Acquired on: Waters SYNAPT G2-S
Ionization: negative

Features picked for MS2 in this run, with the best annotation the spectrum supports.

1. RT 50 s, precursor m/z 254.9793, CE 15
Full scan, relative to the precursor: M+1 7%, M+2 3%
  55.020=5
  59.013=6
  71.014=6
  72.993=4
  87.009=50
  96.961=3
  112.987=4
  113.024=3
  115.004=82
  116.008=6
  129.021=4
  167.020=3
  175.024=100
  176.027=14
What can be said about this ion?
Likely formula C6H8O9S ([M-H]-, ion C6H7O9S-).
Possible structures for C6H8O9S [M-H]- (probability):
30% ascorbic acid 2-sulfate, O=C1OC(C(O)CO)C(O)=C1OS(=O)(=O)O
20% Ascorbic acid 3-sulfate, O=C1OC(C(O)CO)C(OS(=O)(=O)O)=C1O
50% other
Annotated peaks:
175.024 C6H7O6- (loss of SO3)
115.004 C4H3O4- (loss of C2H4O5S)
112.987 C4HO4- (loss of C2H6O5S)
87.009 C3H3O3- (loss of C3H4O6S)
71.014 C3H3O2- (loss of C3H4O7S)
59.013 C2H3O2- (loss of C4H4O7S)
55.020 C3H3O- (loss of C3H4O8S)

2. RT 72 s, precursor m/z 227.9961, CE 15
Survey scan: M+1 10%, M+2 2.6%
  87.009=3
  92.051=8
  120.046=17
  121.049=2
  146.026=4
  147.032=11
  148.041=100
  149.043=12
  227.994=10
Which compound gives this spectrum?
Ion formula C8H6NO5S-; adduct and structure open.
Annotated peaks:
148.041 C8H6NO2- (loss of SO3)
120.046 C7H6NO- (loss of CO4S)
92.051 C6H6N- (loss of C2O5S)

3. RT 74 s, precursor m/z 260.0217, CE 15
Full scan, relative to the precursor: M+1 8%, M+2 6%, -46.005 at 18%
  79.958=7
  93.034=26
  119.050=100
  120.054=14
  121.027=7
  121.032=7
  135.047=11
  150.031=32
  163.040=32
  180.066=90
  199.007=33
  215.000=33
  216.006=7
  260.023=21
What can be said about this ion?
Ion formula C9H10NO6S-; adduct and structure open. Class: Carboxylic acids and derivatives.
Annotated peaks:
260.023 C9H10NO6S- (precursor)
199.007 C8H7O4S- (loss of CH3NO2)
180.066 C9H10NO3- (loss of SO3)
163.040 C9H7O3- (loss of H3NO3S)
119.050 C8H7O- (loss of CH3NO5S)
93.034 C6H5O- (loss of C3H5NO5S)

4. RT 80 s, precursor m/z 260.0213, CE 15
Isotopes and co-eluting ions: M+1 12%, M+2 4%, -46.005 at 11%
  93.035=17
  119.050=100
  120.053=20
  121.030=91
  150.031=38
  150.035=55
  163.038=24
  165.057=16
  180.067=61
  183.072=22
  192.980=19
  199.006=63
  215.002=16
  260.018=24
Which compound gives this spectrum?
Ion formula C9H10NO6S-; adduct and structure open. Class: Carboxylic acids and derivatives.
Annotated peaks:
215.002 C8H7O5S- (loss of CH3NO)
199.006 C8H7O4S- (loss of CH3NO2)
192.980 C5H5O6S- (loss of C4H5N)
180.067 C9H10NO3- (loss of SO3)
165.057 C9H9O3- (loss of HNO3S)
121.030 C7H5O2- (loss of C2H5NO4S)
119.050 C8H7O- (loss of CH3NO5S)
93.035 C6H5O- (loss of C3H5NO5S)

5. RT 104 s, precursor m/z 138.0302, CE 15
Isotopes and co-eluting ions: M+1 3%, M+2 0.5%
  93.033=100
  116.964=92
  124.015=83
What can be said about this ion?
Ion formula C5H4N3O2-; adduct and structure open. Possibly formed in the source.
Annotated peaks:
124.015 C4H2N3O2- (loss of CH2)

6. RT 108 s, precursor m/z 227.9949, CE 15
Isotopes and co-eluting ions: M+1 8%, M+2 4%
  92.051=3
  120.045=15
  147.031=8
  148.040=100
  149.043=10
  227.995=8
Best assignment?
Likely formula C8H7NO5S ([M-H]-, ion C8H6NO5S-).
Possible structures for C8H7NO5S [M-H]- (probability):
22% (2-oxo-1,3-dihydroindol-5-yl) hydrogen sulfate, O=C1Cc2cc(OS(=O)(=O)O)ccc2N1
7% (5-hydroxy-1H-indol-6-yl) hydrogen sulfate, O=S(=O)(O)Oc1cc2[nH]ccc2cc1O
4% O=C1Cc2ccc(OS(=O)(=O)O)cc2N1 (in silico)
67% other
Annotated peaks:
227.995 C8H6NO5S- (precursor)
148.040 C8H6NO2- (loss of SO3)
120.045 C7H6NO- (loss of CO4S)

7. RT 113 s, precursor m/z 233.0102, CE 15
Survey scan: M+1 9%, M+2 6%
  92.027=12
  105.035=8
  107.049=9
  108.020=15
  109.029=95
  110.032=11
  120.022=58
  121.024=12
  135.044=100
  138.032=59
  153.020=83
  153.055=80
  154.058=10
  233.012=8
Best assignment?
Likely formula C8H10O6S ([M-H]-, ion C8H9O6S-). Class: Organic sulfuric acids and derivatives.
Possible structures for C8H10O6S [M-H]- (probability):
47% vanillyl alcohol 4-sulfate, COc1cc(CO)ccc1OS(=O)(=O)O
53% other
Annotated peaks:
233.012 C8H9O6S- (precursor)
153.055 C8H9O3- (loss of SO3)
153.020 C7H5O4- (loss of CH4O2S)
135.044 C8H7O2- (loss of H2O4S)
109.029 C6H5O2- (loss of C2H4O4S)
107.049 C7H7O- (loss of CH2O5S)
105.035 C7H5O- (loss of CH4O5S)

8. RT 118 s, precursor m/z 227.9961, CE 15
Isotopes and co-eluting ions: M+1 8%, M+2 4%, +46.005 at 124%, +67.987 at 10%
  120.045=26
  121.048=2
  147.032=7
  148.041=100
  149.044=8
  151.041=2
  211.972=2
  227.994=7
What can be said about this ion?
Likely formula C8H7NO5S ([M-H]-, ion C8H6NO5S-).
Possible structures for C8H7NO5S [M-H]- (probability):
22% (2-oxo-1,3-dihydroindol-5-yl) hydrogen sulfate, O=C1Cc2cc(OS(=O)(=O)O)ccc2N1
7% (5-hydroxy-1H-indol-6-yl) hydrogen sulfate, O=S(=O)(O)Oc1cc2[nH]ccc2cc1O
4% O=C1Cc2ccc(OS(=O)(=O)O)cc2N1 (in silico)
67% other
Annotated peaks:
148.041 C8H6NO2- (loss of SO3)
120.045 C7H6NO- (loss of CO4S)

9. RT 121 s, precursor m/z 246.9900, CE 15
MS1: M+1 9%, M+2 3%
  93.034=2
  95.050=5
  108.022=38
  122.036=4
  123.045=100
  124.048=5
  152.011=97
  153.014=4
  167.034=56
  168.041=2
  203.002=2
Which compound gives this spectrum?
Likely formula C8H8O7S ([M-H]-, ion C8H7O7S-). Class: Benzene and substituted derivatives.
Possible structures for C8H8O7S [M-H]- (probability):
19% vanillic acid sulfateacid lactone, COc1cc(C(=O)O)ccc1OS(=O)(=O)O
16% 4-methoxy-3-(sulfooxy)benzoic acid, COc1ccc(C(=O)O)cc1OS(=O)(=O)O
65% other
Annotated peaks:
167.034 C8H7O4- (loss of SO3)
123.045 C7H7O2- (loss of CO5S)
95.050 C6H7O- (loss of C2O6S)

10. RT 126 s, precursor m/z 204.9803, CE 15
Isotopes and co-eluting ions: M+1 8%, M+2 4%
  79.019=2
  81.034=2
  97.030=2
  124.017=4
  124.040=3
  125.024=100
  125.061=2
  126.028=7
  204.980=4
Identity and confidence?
Likely formula C6H6O6S ([M-H]-, ion C6H5O6S-). Class: Organic sulfuric acids and derivatives.
Possible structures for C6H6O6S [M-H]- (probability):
6% Pyrogallol-2-O-sulfate, O=S(=O)(O)Oc1c(O)cccc1O
6% 4-hydroxycatechol sulfate, O=S(=O)(O)Oc1cc(O)ccc1O
4% Pyrogallol-1-O-sulphate, O=S(=O)(O)Oc1cccc(O)c1O
4% (3,4-dihydroxyphenyl) hydrogen sulfate, O=S(=O)(O)Oc1ccc(O)c(O)c1 (in silico)
80% other
Annotated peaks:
204.980 C6H5O6S- (precursor)
125.024 C6H5O3- (loss of SO3)

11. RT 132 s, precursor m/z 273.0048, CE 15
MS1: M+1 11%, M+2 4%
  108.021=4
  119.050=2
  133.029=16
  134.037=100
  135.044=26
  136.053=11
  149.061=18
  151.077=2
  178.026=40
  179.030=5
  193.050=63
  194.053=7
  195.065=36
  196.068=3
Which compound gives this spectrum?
Likely formula C10H10O7S ([M-H]-, ion C10H9O7S-). Class: Cinnamic acids and derivatives.
Possible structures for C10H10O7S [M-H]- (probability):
34% ferulic acid 4-sulfate, COc1cc(C=CC(=O)O)ccc1OS(=O)(=O)O
5% Isoferulic acid 3-sulfate, COc1ccc(C=CC(=O)O)cc1OS(=O)(=O)O
5% COc1ccc(C=CC(=O)O)c(OS(=O)(=O)O)c1 (in silico)
56% other
Annotated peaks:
193.050 C10H9O4- (loss of SO3)
149.061 C9H9O2- (loss of CO5S)
133.029 C8H5O2- (loss of C2H4O5S)

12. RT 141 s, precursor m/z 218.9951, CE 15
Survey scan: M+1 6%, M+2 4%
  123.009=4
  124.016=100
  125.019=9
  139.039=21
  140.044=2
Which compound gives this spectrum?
Likely formula C7H8O6S ([M-H]-, ion C7H7O6S-).
Possible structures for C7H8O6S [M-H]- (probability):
9% Methylpyrogallol sulfate 1, COc1cccc(O)c1OS(=O)(=O)O
7% Methylpyrogallol sulfate 2, COc1cccc(OS(=O)(=O)O)c1O
4% 2-methylpyrogallol sulfate, COc1c(O)cccc1OS(=O)(=O)O
80% other
Annotated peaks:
139.039 C7H7O3- (loss of SO3)

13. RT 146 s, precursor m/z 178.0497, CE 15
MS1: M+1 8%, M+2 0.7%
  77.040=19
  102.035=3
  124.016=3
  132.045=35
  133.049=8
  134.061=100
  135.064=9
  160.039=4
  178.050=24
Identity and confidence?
Ion formula C9H8NO3-; adduct and structure open.
Annotated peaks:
178.050 C9H8NO3- (precursor)
134.061 C8H8NO- (loss of CO2)
132.045 C8H6NO- (loss of CH2O2)
77.040 C6H5- (loss of C3H3NO3)

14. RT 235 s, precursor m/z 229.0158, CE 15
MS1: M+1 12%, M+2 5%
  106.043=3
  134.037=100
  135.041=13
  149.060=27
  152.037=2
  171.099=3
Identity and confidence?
Likely formula C9H10O5S ([M-H]-, ion C9H9O5S-). Class: Organic sulfuric acids and derivatives.
Possible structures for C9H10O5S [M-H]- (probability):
46% 4-vinylguaiacol sulfate, C=Cc1ccc(OS(=O)(=O)O)c(OC)c1
54% other
Annotated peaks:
149.060 C9H9O2- (loss of SO3)

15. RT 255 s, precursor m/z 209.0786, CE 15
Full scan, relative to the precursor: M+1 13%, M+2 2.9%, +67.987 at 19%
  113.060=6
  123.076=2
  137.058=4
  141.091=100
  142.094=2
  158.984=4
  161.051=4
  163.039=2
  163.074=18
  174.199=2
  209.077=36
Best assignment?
Ion formula C9H14NaO4-; adduct and structure open. Another ion of the same compound would help confirm this.
Annotated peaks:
209.077 C9H14NaO4- (precursor)
163.074 C8H12NaO2- (loss of CH2O2)
141.091 C8H13O2- (loss of CHNaO2)
137.058 C6H10NaO2- (loss of C3H4O2)

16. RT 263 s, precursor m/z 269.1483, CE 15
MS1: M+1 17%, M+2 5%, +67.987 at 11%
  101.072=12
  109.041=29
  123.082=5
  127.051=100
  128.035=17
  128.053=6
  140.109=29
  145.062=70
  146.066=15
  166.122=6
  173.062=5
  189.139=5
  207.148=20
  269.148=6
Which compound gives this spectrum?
Likely formula C13H22N2O4 ([M-H]-, ion C13H21N2O4-).
Annotated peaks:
189.139 C12H17N2- (loss of CH4O4)
173.062 C11H9O2- (loss of C2H12N2O2)
145.062 C5H9N2O3- (loss of C8H12O)
140.109 C8H14NO- (loss of C5H7NO3)
128.035 C5H6NO3- (loss of C8H15NO)
127.051 C5H7N2O2- (loss of C8H14O2)
123.082 C8H11O- (loss of C5H10N2O3)
109.041 C5H5N2O- (loss of C8H16O3)
101.072 C4H9N2O- (loss of C9H12O3)

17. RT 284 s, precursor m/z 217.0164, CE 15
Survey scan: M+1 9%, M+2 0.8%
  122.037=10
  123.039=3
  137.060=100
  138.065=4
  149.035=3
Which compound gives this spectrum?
Likely formula C8H10O5S ([M-H]-, ion C8H9O5S-). Class: Organic sulfuric acids and derivatives.
Possible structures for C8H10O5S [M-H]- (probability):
18% (5-ethyl-2-hydroxyphenyl)oxidanesulfonic acid, CCc1ccc(O)c(OS(=O)(=O)O)c1
6% 2-methoxy-4-methylphenol sulfate, COc1cc(C)ccc1OS(=O)(=O)O
4% (4-ethyl-2-hydroxyphenyl) hydrogen sulfate, CCc1ccc(OS(=O)(=O)O)c(O)c1 (in silico)
72% other
Annotated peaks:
137.060 C8H9O2- (loss of SO3)

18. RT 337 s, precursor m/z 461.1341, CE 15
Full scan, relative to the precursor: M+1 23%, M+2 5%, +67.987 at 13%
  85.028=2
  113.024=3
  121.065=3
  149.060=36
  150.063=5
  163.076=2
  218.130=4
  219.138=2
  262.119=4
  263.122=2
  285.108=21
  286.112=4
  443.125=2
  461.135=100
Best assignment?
The ion is best explained as C18H18FN8O6-.
Annotated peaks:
461.135 C18H18FN8O6- (precursor)
443.125 C18H16FN8O5- (loss of H2O)
262.119 C13H16N3O3- (loss of C5H2FN5O3)
113.024 C5H5O3-
